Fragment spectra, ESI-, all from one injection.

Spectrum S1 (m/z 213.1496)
59.014 | 14 <C2H3O2->
123.081 | 53 <C8H11O- loss of C4H10O2>
151.076 | 19 <C9H11O2- loss of C3H10O>
169.123 | 53 <C10H17O2- loss of C2H4O>
183.139 | 306 <C11H19O2- loss of CH2O>
195.139 | 276 <C12H19O2- loss of H2O>
213.150 | 999 <C12H21O3- precursor>
Identity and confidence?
Ion formula C12H21O3-; adduct and structure open. CE 27.5.

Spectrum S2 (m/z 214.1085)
57.035 | 25
72.045 | 118 <C3H6NO->
140.108 | 31
142.124 | 999 <C8H16NO- loss of C2O3>
168.103 | 410 <C9H14NO2- loss of CH2O2>
170.119 | 425 <C9H16NO2- loss of CO2>
214.108 | 336 <C10H16NO4- precursor>
What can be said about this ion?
Ion formula C10H16NO4-; adduct and structure open. CE 27.5.

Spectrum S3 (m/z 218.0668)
71.014 | 213 <C3H3O2->
82.030 | 182 <C4H4NO->
88.040 | 317 <C3H6NO2->
98.025 | 410 <C4H4NO2->
102.056 | 231 <C4H8NO2->
112.040 | 364 <C5H6NO2->
114.056 | 198 <C5H8NO2->
172.061 | 393 <C7H10NO4- loss of CH2O2>
174.077 | 478 <C7H12NO4- loss of CO2>
218.067 | 999 <C8H12NO6- precursor>
What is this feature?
Ion formula C8H12NO6-; adduct and structure open. CE 27.5.

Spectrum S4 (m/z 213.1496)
59.014 | 11 <C2H3O2->
123.082 | 19 <C8H11O- loss of C4H10O2>
151.076 | 19 <C9H11O2- loss of C3H10O>
167.143 | 11
169.087 | 15 <C9H13O3- loss of C3H8>
174.942 | 9
183.139 | 38 <C11H19O2- loss of CH2O>
195.139 | 189 <C12H19O2- loss of H2O>
211.133 | 17
213.150 | 999 <C12H21O3- precursor>
Annotation?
Ion formula C12H21O3-; adduct and structure open. CE 27.5.

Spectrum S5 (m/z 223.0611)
87.009 | 141 <C3H3O3->
91.055 | 999 <C7H7->
117.071 | 209 <C9H9->
133.066 | 423 <C9H9O- loss of C2H2O4>
161.061 | 576 <C10H9O2- loss of CH2O3>
163.040 | 903 <C9H7O3- loss of C2H4O2>
179.071 | 72 <C10H11O3- loss of CO2>
223.061 | 881 <C11H11O5- precursor>
What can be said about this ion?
Ion formula C11H11O5-; adduct and structure open. CE 27.5.

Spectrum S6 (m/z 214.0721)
71.014 | 143 <C3H3O2->
88.040 | 261 <C3H6NO2->
98.061 | 999 <C5H8NO->
99.045 | 252 <C5H7O2->
115.004 | 342 <C4H3O4- loss of C5H9NO>
126.092 | 100 <C7H12NO- loss of C2O4>
152.071 | 106 <C8H10NO2- loss of CH2O3>
170.082 | 460 <C8H12NO3- loss of CO2>
170.118 | 57
214.072 | 388 <C9H12NO5- precursor>
What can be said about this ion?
Ion formula C9H12NO5-; adduct and structure open. Likely class: Carboxylic acids and derivatives. CE 27.5.

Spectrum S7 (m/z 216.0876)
71.014 | 128 <C3H3O2->
88.040 | 999 <C3H6NO2->
96.993 | 71 <C4HO3->
100.077 | 971 <C5H10NO->
101.061 | 314 <C5H9O2->
115.004 | 293 <C4H3O4->
154.087 | 76 <C8H12NO2- loss of CH2O3>
172.098 | 418 <C8H14NO3- loss of CO2>
198.077 | 81 <C9H12NO4- loss of H2O>
216.088 | 609 <C9H14NO5- precursor>
What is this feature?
Ion formula C9H14NO5-; adduct and structure open. Likely class: Carboxylic acids and derivatives. CE 27.5.

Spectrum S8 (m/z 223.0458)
57.034 | 182 <C3H5O->
59.014 | 90 <C2H3O2->
71.014 | 99 <C3H3O2->
83.014 | 107 <C4H3O2->
85.029 | 999 <C4H5O2->
101.024 | 109 <C4H5O3->
111.009 | 464 <C5H3O3->
129.019 | 289 <C5H5O4- loss of C2H6O4>
205.035 | 349 <C7H9O7- loss of H2O>
223.046 | 391 <C7H11O8- precursor>
Annotation?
Likely formula C7H12O8 ([M-H]-, ion C7H11O8-). Likely class: Organooxygen compounds. CE 27.5.
Possible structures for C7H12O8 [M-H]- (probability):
  2,3,5-trihydroxy-4-methoxyhexanedioic acid, COC(C(O)C(=O)O)C(O)C(O)C(=O)O 0.40
  2,3,5,6-tetrahydroxyheptanedioic acid, O=C(O)C(O)C(O)CC(O)C(O)C(=O)O 0.05
  2,3,4,5-tetrahydroxy-3-methylhexanedioic acid, CC(O)(C(O)C(=O)O)C(O)C(O)C(=O)O 0.04
  2,3,4,5-tetrahydroxy-2-methylhexanedioic acid, CC(O)(C(=O)O)C(O)C(O)C(O)C(=O)O 0.03
  other 0.48

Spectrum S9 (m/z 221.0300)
59.014 | 418 <C2H3O2->
87.045 | 280 <C4H7O2->
101.024 | 311 <C4H5O3->
115.040 | 999 <C5H7O3->
125.024 | 136 <C6H5O3- loss of CH4O5>
129.019 | 199 <C5H5O4- loss of C2H4O4>
131.035 | 632 <C5H7O4- loss of C2H2O4>
145.014 | 299 <C5H5O5- loss of C2H4O3>
203.020 | 449 <C7H7O7- loss of H2O>
221.030 | 602 <C7H9O8- precursor>
Identity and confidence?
Likely formula C7H10O8 ([M-H]-, ion C7H9O8-). Likely class: Carboxylic acids and derivatives. CE 27.5.
Possible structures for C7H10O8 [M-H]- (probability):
  1,2-dihydroxybutane-1,2,4-tricarboxylic acid, O=C(O)CCC(O)(C(=O)O)C(O)C(=O)O (in silico) 0.10
  other 0.90

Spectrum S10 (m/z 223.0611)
87.009 | 133 <C3H3O3->
91.055 | 999 <C7H7->
117.071 | 197 <C9H9->
133.066 | 346 <C9H9O- loss of C2H2O4>
161.061 | 451 <C10H9O2- loss of CH2O3>
163.040 | 810 <C9H7O3- loss of C2H4O2>
179.071 | 54 <C10H11O3- loss of CO2>
223.061 | 599 <C11H11O5- precursor>
Identity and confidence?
Ion formula C11H11O5-; adduct and structure open. CE 27.5.

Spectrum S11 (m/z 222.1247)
58.041 | 236
81.046 | 15 <C4H5N2->
82.066 | 159 <C5H8N->
83.009 | 15
110.072 | 192 <C5H8N3->
124.088 | 207 <C6H10N3- loss of C5H6O2>
136.113 | 194 <C9H14N- loss of C2H2N2O2>
139.077 | 60 <C8H11O2- loss of C3H5N3>
178.135 | 66 <C10H16N3- loss of CO2>
222.125 | 999 <C11H16N3O2- precursor>
Which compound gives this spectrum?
Likely formula C11H17N3O2 ([M-H]-, ion C11H16N3O2-). CE 27.5.
Possible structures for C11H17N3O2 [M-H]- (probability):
  CC(C)=CC1CC(C(=O)O)C2CNC(=N)N12 0.36
  other 0.64

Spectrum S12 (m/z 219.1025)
119.050 | 14
148.053 | 52
149.061 | 23
161.061 | 222 <C10H9O2- loss of C3H6O>
175.076 | 13
180.043 | 14
185.061 | 39 <C12H9O2- loss of CH6O>
201.092 | 576 <C13H13O2- loss of H2O>
203.071 | 26 <C12H11O3- loss of CH4>
219.103 | 999 <C13H15O3- precursor>
Which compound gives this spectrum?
Likely formula C13H16O3 ([M-H]-, ion C13H15O3-). CE 27.5.
Possible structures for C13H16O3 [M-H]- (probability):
  CC(=O)c1ccc(O)c(C=CC(C)(C)O)c1 (in silico) 0.10
  CC(=O)c1cc(C=CC(C)(C)O)ccc1O 0.06
  other 0.84

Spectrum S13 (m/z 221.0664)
59.014 | 999 <C2H3O2->
71.014 | 289 <C3H3O2->
73.029 | 541 <C3H5O2->
83.014 | 77 <C4H3O2->
85.029 | 103 <C4H5O2->
89.024 | 70 <C3H5O3->
101.024 | 321 <C4H5O3->
113.024 | 177 <C5H5O3->
115.040 | 85 <C5H7O3->
131.035 | 32 <C5H7O4- loss of C3H6O3>
Annotation?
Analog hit: Rhamnose | CC(O)C(O)C(O)C(O)C=O | [M+HCOO]- | delta +12.0000 | +C. Formula C7H12O5, [M+HCOO]-. The scaffold is a hypothesis. CE 27.5.

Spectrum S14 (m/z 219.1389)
57.034 | 108 <C3H5O->
135.082 | 122 <C9H11O- loss of C5H8O>
137.097 | 101 <C9H13O- loss of C5H6O>
149.097 | 110 <C10H13O- loss of C4H6O>
160.089 | 283 <C11H12O-•>
177.128 | 215 <C12H17O- loss of C2H2O>
189.129 | 915 <C13H17O- loss of CH2O>
201.129 | 342 <C14H17O- loss of H2O>
204.115 | 260 <C13H16O2-•>
219.139 | 999 <C14H19O2- precursor>
What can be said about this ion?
Ion formula C14H19O2-; adduct and structure open. CE 27.5.

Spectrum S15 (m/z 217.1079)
59.014 | 20
127.113 | 16
137.097 | 48 <C9H13O- loss of CH4O4>
155.108 | 415 <C9H15O2- loss of CH2O3>
171.102 | 559 <C9H15O3- loss of CH2O2>
199.099 | 80 <C10H15O4- loss of H2O>
217.108 | 999 <C10H17O5- precursor>
Annotation?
Ion formula C10H17O5-; adduct and structure open. CE 27.5.

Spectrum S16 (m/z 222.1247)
58.041 | 206
59.014 | 27 <C2H3O2->
82.066 | 88 <C5H8N->
100.041 | 31 <C4H6NO2->
110.072 | 243 <C5H8N3->
124.088 | 156 <C6H10N3- loss of C5H6O2>
124.113 | 33 <C8H14N- loss of C3H2N2O2>
136.052 | 30 <C6H6N3O- loss of C5H10O>
178.134 | 28
222.125 | 999 <C11H16N3O2- precursor>
Identity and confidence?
Likely formula C11H17N3O2 ([M-H]-, ion C11H16N3O2-). CE 27.5.
Possible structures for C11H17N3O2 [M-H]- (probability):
  CC(C)=CC1CC(C(=O)O)C2CNC(=N)N12 0.36
  other 0.64

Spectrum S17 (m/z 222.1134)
72.045 | 19
86.025 | 249 <C3H4NO2->
91.055 | 201 <C7H7->
103.055 | 18
130.051 | 132 <C5H8NO3- loss of C7H8>
132.081 | 45 <C9H10N- loss of C3H6O3>
147.045 | 631 <C9H7O2- loss of C3H9NO>
160.077 | 40 <C10H10NO- loss of C2H6O2>
180.066 | 17
222.113 | 999 <C12H16NO3- precursor>
Annotation?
Ion formula C12H16NO3-; adduct and structure open. Likely class: Carboxylic acids and derivatives. CE 27.5.

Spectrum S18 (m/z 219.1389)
57.034 | 131 <C3H5O->
135.082 | 136 <C9H11O- loss of C5H8O>
137.097 | 108 <C9H13O- loss of C5H6O>
149.097 | 88 <C10H13O- loss of C4H6O>
160.089 | 211 <C11H12O-•>
177.128 | 203 <C12H17O- loss of C2H2O>
189.128 | 927 <C13H17O- loss of CH2O>
201.129 | 304 <C14H17O- loss of H2O>
204.116 | 202 <C13H16O2-•>
219.139 | 999 <C14H19O2- precursor>
What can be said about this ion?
Ion formula C14H19O2-; adduct and structure open. CE 27.5.

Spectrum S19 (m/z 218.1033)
71.014 | 124 <C3H3O2->
71.050 | 126 <C4H7O->
88.040 | 999 <C3H6NO2->
99.045 | 52 <C5H7O2->
146.082 | 634 <C6H12NO3- loss of C3H4O2>
218.103 | 291 <C9H16NO5- precursor>
What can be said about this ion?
[M-H]-, C9H17NO5, CC(C)(CO)C(O)C(=O)NCCC(=O)O, pantothenic acid [level 2]. Class: Organooxygen compounds. CE 27.5.

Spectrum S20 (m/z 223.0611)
85.029 | 253
111.009 | 121
135.045 | 135 <C8H7O2- loss of C3H4O3>
149.024 | 440 <C8H5O3- loss of C3H6O2>
163.040 | 149 <C9H7O3- coumarate>
164.048 | 617 <C9H8O3-•>
193.014 | 590 <C9H5O5- loss of C2H6>
205.035 | 125
208.038 | 999 <C10H8O5-•>
223.061 | 413 <C11H11O5- precursor>
Best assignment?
Level 2: Sinapic acid | C11H12O5 | [M-H]- | COc1cc(C=CC(=O)O)cc(OC)c1O. Compound class: Phenylpropanoids and polyketides / Cinnamic acids and derivatives. CE 27.5.

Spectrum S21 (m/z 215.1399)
74.025 | 70 <C2H4NO2->
82.030 | 59 <C4H4NO->
84.045 | 232 <C4H6NO->
128.035 | 157 <C5H6NO3- loss of C5H13N>
141.104 | 91 <C7H13N2O- loss of C3H6O2>
167.119 | 61 <C9H15N2O- loss of CH4O2>
169.135 | 79 <C9H17N2O- loss of CH2O2>
171.150 | 110 <C9H19N2O- loss of CO2>
197.130 | 972 <C10H17N2O2- loss of H2O>
215.140 | 999 <C10H19N2O3- precursor>
Annotation?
Ion formula C10H19N2O3-; adduct and structure open. Likely class: Carboxylic acids and derivatives. CE 27.5.

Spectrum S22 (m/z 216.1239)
85.030 | 87 <C4H5O2->
126.100 | 125
129.019 | 83 <C5H5O4- loss of C5H13N>
142.124 | 549 <C8H16NO- loss of C2H2O3>
154.124 | 48 <C9H16NO- loss of CH2O3>
168.103 | 191 <C9H14NO2- loss of CH4O2>
170.118 | 999 <C9H16NO2- loss of CH2O2>
172.106 | 107
198.114 | 114 <C10H16NO3- loss of H2O>
216.124 | 763 <C10H18NO4- precursor>
What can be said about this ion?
Ion formula C10H18NO4-; adduct and structure open. CE 27.5.

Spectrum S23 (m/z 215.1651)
125.097 | 16 <C8H13O- loss of C4H10O2>
139.113 | 42 <C9H15O- loss of C3H8O2>
169.160 | 48 <C11H21O- loss of CH2O2>
183.102 | 17
197.155 | 29 <C12H21O2- loss of H2O>
213.150 | 12
215.165 | 999 <C12H23O3- precursor>
Which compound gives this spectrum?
Ion formula C12H23O3-; adduct and structure open. CE 27.5.

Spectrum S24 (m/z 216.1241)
72.045 | 20
85.029 | 87 <C4H5O2->
129.020 | 80 <C5H5O4- loss of C5H13N>
142.124 | 539 <C8H16NO- loss of C2H2O3>
168.103 | 162 <C9H14NO2- loss of CH4O2>
170.119 | 999 <C9H16NO2- loss of CH2O2>
198.113 | 134 <C10H16NO3- loss of H2O>
216.124 | 797 <C10H18NO4- precursor>
Identity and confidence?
Ion formula C10H18NO4-; adduct and structure open. CE 27.5.

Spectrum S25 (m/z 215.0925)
57.034 | 304 <C3H5O->
73.029 | 25
85.029 | 53 <C4H5O2->
87.009 | 178 <C3H3O3->
111.081 | 65 <C7H11O->
125.097 | 561 <C8H13O- loss of C2H2O4>
127.076 | 118 <C7H11O2- loss of C3H4O3>
153.092 | 239 <C9H13O2- loss of CH2O3>
171.103 | 999 <C9H15O3- loss of CO2>
215.093 | 810 <C10H15O5- precursor>
What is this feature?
Likely formula C10H16O5 ([M-H]-, ion C10H15O5-). CE 27.5.

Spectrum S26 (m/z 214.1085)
88.040 | 31
170.119 | 999 <C9H16NO2- loss of CO2>
196.098 | 44 <C10H14NO3- loss of H2O>
214.109 | 93 <C10H16NO4- precursor>
Annotation?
Ion formula C10H16NO4-; adduct and structure open. Likely class: Carboxylic acids and derivatives. CE 27.5.

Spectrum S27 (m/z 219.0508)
81.034 | 275 <C5H5O->
83.014 | 328 <C4H3O2->
97.029 | 342 <C5H5O2->
99.045 | 323 <C5H7O2->
125.024 | 999 <C6H5O3- loss of C2H6O4>
127.004 | 113 <C5H3O4- loss of C3H8O3>
143.035 | 172 <C6H7O4- loss of C2H4O3>
159.030 | 476 <C6H7O5- loss of C2H4O2>
187.025 | 352 <C7H7O6- loss of CH4O>
219.051 | 91 <C8H11O7- precursor>
What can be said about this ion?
Ion formula C8H11O7-; adduct and structure open. Likely class: Carboxylic acids and derivatives. CE 27.5.

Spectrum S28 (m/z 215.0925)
125.097 | 999 <C8H13O- loss of C2H2O4>
153.092 | 122 <C9H13O2- loss of CH2O3>
171.102 | 847 <C9H15O3- loss of CO2>
197.082 | 25
215.093 | 390 <C10H15O5- precursor>
What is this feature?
Likely formula C10H16O5 ([M-H]-, ion C10H15O5-). CE 27.5.

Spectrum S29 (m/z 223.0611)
85.029 | 429
91.055 | 149
111.009 | 193
149.024 | 465 <C8H5O3- loss of C3H6O2>
163.040 | 319 <C9H7O3- loss of C2H4O2>
164.048 | 645 <C9H8O3-•>
193.014 | 569 <C9H5O5- loss of C2H6>
205.035 | 164
208.038 | 999 <C10H8O5-•>
223.062 | 546 <C11H11O5- precursor>
Identity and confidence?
Formula C11H12O5, ion [M-H]-. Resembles Sinapic acid (C(=CC(=O)O)c1cc(OC)c(O)c(OC)c1) but not peak for peak; possibly an isomer. Belongs to Phenylpropanoids and polyketides > Cinnamic acids and derivatives. CE 27.5.

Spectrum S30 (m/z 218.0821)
82.030 | 101 <C4H4NO->
83.038 | 60
91.055 | 248 <C7H7->
118.066 | 999 <C8H8N->
156.082 | 103 <C11H10N- loss of CH2O3>
174.092 | 78 <C11H12NO- loss of CO2>
218.082 | 70 <C12H12NO3- precursor>
Identity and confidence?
Likely formula C12H13NO3 ([M-H]-, ion C12H12NO3-). CE 27.5.
Possible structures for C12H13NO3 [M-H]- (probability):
  3-phenyl-2-(prop-2-enoylamino)propanoic acid, C=CC(=O)NC(Cc1ccccc1)C(=O)O 0.17
  other 0.83

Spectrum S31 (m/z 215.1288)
111.081 | 93 <C7H11O->
113.097 | 60 <C7H13O->
125.097 | 265 <C8H13O- loss of C3H6O3>
141.129 | 50 <C9H17O- loss of C2H2O3>
153.093 | 52 <C9H13O2- loss of C2H6O2>
153.128 | 30 <C10H17O- loss of CH2O3>
171.103 | 237 <C9H15O3- loss of C2H4O>
197.082 | 25
197.118 | 28 <C11H17O3- loss of H2O>
215.129 | 999 <C11H19O4- precursor>
What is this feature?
Ion formula probably C11H19O4-. CE 27.5.

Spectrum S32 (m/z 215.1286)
125.097 | 64 <C8H13O- loss of C3H6O3>
153.128 | 539 <C10H17O- loss of CH2O3>
171.103 | 46 <C9H15O3- loss of C2H4O>
197.118 | 637 <C11H17O3- loss of H2O>
200.047 | 60
215.129 | 999 <C11H19O4- precursor>
What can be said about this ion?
Ion formula C11H19O4-; adduct and structure open. Likely class: Fatty Acyls. CE 27.5.

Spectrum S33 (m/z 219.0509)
81.034 | 258 <C5H5O->
83.014 | 286 <C4H3O2->
97.029 | 267 <C5H5O2->
99.045 | 309 <C5H7O2->
125.024 | 999 <C6H5O3- loss of C2H6O4>
127.004 | 113 <C5H3O4- loss of C3H8O3>
143.035 | 178 <C6H7O4- loss of C2H4O3>
159.030 | 418 <C6H7O5- loss of C2H4O2>
187.025 | 364 <C7H7O6- loss of CH4O>
219.051 | 115 <C8H11O7- precursor>
What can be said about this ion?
Ion formula C8H11O7-; adduct and structure open. Likely class: Carboxylic acids and derivatives. CE 27.5.

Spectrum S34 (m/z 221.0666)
59.014 | 999 <C2H3O2->
71.014 | 354 <C3H3O2->
73.029 | 879 <C3H5O2->
83.014 | 122 <C4H3O2->
85.029 | 88 <C4H5O2->
89.024 | 91 <C3H5O3->
101.024 | 319 <C4H5O3->
113.024 | 182 <C5H5O3->
131.035 | 53 <C5H7O4- loss of C3H6O3>
162.032 | 198
Best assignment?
Level 3: related to the [M+HCOO]- ion of Rhamnose, CC(O)C(O)C(O)C(O)C=O, with +C (+12.0000 Da). Ion C8H13O7-, neutral C7H12O5. The scaffold is a hypothesis. CE 27.5.

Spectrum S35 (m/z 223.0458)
57.034 | 180 <C3H5O->
59.014 | 111 <C2H3O2->
71.014 | 87 <C3H3O2->
83.014 | 87 <C4H3O2->
85.029 | 999 <C4H5O2->
101.024 | 108 <C4H5O3->
111.009 | 450 <C5H3O3->
129.019 | 302 <C5H5O4- loss of C2H6O4>
205.035 | 380 <C7H9O7- loss of H2O>
223.046 | 387 <C7H11O8- precursor>
Identity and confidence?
Likely formula C7H12O8 ([M-H]-, ion C7H11O8-). Likely class: Organooxygen compounds. CE 27.5.
Possible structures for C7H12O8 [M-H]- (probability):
  2,3,5-trihydroxy-4-methoxyhexanedioic acid, COC(C(O)C(=O)O)C(O)C(O)C(=O)O 0.40
  2,3,5,6-tetrahydroxyheptanedioic acid, O=C(O)C(O)C(O)CC(O)C(O)C(=O)O 0.05
  2,3,4,5-tetrahydroxy-3-methylhexanedioic acid, CC(O)(C(O)C(=O)O)C(O)C(O)C(=O)O 0.04
  2,3,4,5-tetrahydroxy-2-methylhexanedioic acid, CC(O)(C(=O)O)C(O)C(O)C(O)C(=O)O 0.03
  other 0.48

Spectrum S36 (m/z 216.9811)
79.957 | 95
80.965 | 57 <HO3S->
109.029 | 198 <C6H5O2->
137.024 | 133 <C7H5O3- loss of SO3>
141.056 | 20
155.071 | 19
173.082 | 24
187.979 | 35
188.986 | 418 <C6H5O5S- loss of CO>
216.981 | 999 <C7H5O6S- precursor>
What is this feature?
Likely formula C7H6O6S ([M-H]-, ion C7H5O6S-). CE 27.5.
Possible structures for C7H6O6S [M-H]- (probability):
  3-formyloxy-4-hydroxybenzenesulfonic acid, O=COc1cc(S(=O)(=O)O)ccc1O 0.08
  4-formyl-2,5-dihydroxybenzenesulfonic acid, O=Cc1cc(O)c(S(=O)(=O)O)cc1O 0.07
  2-formyl-3,6-dihydroxybenzenesulfonic acid, O=Cc1c(O)ccc(O)c1S(=O)(=O)O 0.05
  O=S(=O)(O)c1cc2c(cc1O)OCO2 (in silico) 0.04
  3-formyl-4,5-dihydroxybenzenesulfonic acid, O=Cc1cc(S(=O)(=O)O)cc(O)c1O 0.03
  other 0.73

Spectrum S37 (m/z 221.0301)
59.014 | 355 <C2H3O2->
72.993 | 108 <C2HO3->
87.045 | 207 <C4H7O2->
101.024 | 237 <C4H5O3->
115.040 | 999 <C5H7O3->
129.019 | 203 <C5H5O4- loss of C2H4O4>
131.035 | 686 <C5H7O4- loss of C2H2O4>
145.014 | 306 <C5H5O5- loss of C2H4O3>
203.020 | 419 <C7H7O7- loss of H2O>
221.030 | 560 <C7H9O8- precursor>
Annotation?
Likely formula C7H10O8 ([M-H]-, ion C7H9O8-). Likely class: Carboxylic acids and derivatives. CE 27.5.
Possible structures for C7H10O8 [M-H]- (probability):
  1,2-dihydroxybutane-1,2,4-tricarboxylic acid, O=C(O)CCC(O)(C(=O)O)C(O)C(=O)O (in silico) 0.10
  other 0.90

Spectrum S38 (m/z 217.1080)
127.113 | 28 <C8H15O- loss of C2H2O4>
137.097 | 28 <C9H13O- loss of CH4O4>
143.126 | 12
155.108 | 428 <C9H15O2- loss of CH2O3>
171.103 | 591 <C9H15O3- loss of CH2O2>
199.098 | 43 <C10H15O4- loss of H2O>
217.108 | 999 <C10H17O5- precursor>
What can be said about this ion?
Ion formula C10H17O5-; adduct and structure open. CE 27.5.

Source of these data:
Study organism: Selaginella moellendorffii
MS platform: Q Exactive
Study: Reference metabolome of Selaginella moellendorffii, several tissues, redundant spectra removed
